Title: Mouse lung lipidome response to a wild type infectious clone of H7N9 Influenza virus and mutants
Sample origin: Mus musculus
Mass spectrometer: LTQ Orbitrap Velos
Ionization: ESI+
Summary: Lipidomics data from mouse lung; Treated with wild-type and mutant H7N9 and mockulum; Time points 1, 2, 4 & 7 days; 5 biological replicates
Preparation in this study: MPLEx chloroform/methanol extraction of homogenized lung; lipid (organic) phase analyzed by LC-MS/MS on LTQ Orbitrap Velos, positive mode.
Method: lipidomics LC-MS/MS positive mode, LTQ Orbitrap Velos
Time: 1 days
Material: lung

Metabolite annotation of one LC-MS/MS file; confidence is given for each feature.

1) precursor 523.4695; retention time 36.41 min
95.085 68 C7H11+
97.101 19 C7H13+
109.101 49 C8H13+
111.116 14 C8H15+
123.116 29 C9H15+
137.132 13 C10H17+
151.147 5 C11H19+
211.205 21 C14H27O+
239.236 14 C16H31O+
523.469 100 C33H63O4+ precursor
The ion is C33H63O4+. Class: Glycerolipids.

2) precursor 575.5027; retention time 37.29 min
95.085 64 C7H11+
97.101 20 C7H13+
109.101 43 C8H13+
121.101 23 C9H13+
123.116 27 C9H15+
135.116 18 C10H15+
137.132 14 C10H17+
149.132 12 C11H17+
263.236 13 C18H31O+
575.501 100 C37H67O4+ precursor
C37H67O4+; most likely C37H68O5 as [M+H-H2O]+. No structure assigned. Class: Glycerolipids.

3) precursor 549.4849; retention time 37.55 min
95.085 46 C7H11+
97.101 22 C7H13+
109.101 29 C8H13+
121.101 25 C9H13+
123.116 20 C9H15+
135.116 26 C10H15+
137.132 13 C10H17+
237.220 22 C16H29O+
239.236 13 C16H31O+
549.485 100 C35H65O4+ precursor
The ion is C35H65O4+. Class: Glycerolipids.

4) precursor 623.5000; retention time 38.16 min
91.054 12 C7H7+
93.070 11 C7H9+
95.085 21 C7H11+
105.069 11 C8H9+
109.101 16 C8H13+
117.069 11 C9H9+
119.085 13 C9H11+
131.085 17 C10H11+
239.236 10 C16H31O+
623.500 100 C41H67O4+ precursor
C41H67O4+; most likely C41H68O5 as [M+H-H2O]+. No structure assigned. Class: Glycerolipids.

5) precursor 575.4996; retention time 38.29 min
95.085 69 C7H11+
97.101 16 C7H13+
109.101 49 C8H13+
121.101 14 C9H13+
123.116 29 C9H15+
135.116 12 C10H15+
137.132 15 C10H17+
239.236 13 C16H31O+
263.236 20 C18H31O+
575.501 100 C37H67O4+ precursor
The ion is C37H67O4+. Class: Glycerolipids.

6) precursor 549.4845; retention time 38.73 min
95.085 44 C7H11+
97.101 21 C7H13+
109.101 32 C8H13+
121.101 30 C9H13+
123.116 23 C9H15+
135.116 27 C10H15+
219.209 14 C16H27+
237.220 17 C16H29O+
239.236 13 C16H31O+
549.485 100 C35H65O4+ precursor
The ion is C35H65O4+. Class: Glycerolipids.

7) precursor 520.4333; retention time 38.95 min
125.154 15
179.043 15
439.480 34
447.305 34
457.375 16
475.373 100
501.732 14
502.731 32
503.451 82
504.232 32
Unassigned.

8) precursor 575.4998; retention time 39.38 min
93.069 13 C7H9+
95.085 69 C7H11+
97.101 15 C7H13+
109.101 44 C8H13+
121.101 15 C9H13+
123.116 30 C9H15+
137.132 13 C10H17+
239.235 12 C16H31O+
263.235 16 C18H31O+
575.500 100 C37H67O4+ precursor
The ion is C37H67O4+. Class: Glycerolipids.

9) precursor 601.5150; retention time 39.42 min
93.070 42 C7H9+
95.085 100 C7H11+
97.101 27 C7H13+
107.085 34 C8H11+
109.101 65 C8H13+
121.101 50 C9H13+
123.116 32 C9H15+
133.100 17 C10H13+
135.116 37 C10H15+
149.132 17 C11H17+
C39H69O4+; most likely C39H70O5 as [M+H-H2O]+. No structure assigned. Class: Glycerolipids.

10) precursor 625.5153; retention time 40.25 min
91.054 41 C7H7+
93.070 40 C7H9+
95.085 76 C7H11+
105.069 38 C8H9+
109.101 49 C8H13+
119.085 52 C9H11+
121.101 43 C9H13+
133.101 39 C10H13+
339.288 100 C21H39O3+
625.516 75 C41H69O4+ precursor
C41H69O4+; most likely C41H70O5 as [M+H-H2O]+. No structure assigned. Class: Glycerolipids.

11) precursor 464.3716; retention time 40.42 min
99.044 50 C5H7O2+
100.112 100
109.101 40 C8H13+
149.022 37 C8H5O3+
166.074 26
171.137 30 C10H19O2+
227.100 26
333.168 29
351.772 26
447.202 25
The ion is C28H50NO4+.

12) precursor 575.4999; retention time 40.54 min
93.070 20 C7H9+
95.085 100 C7H11+
97.101 20 C7H13+
107.085 19 C8H11+
109.101 60 C8H13+
121.101 20 C9H13+
123.116 36 C9H15+
133.100 12 C10H13+
135.116 13 C10H15+
137.132 13 C10H17+
The ion is C37H67O4+. Class: Glycerolipids.
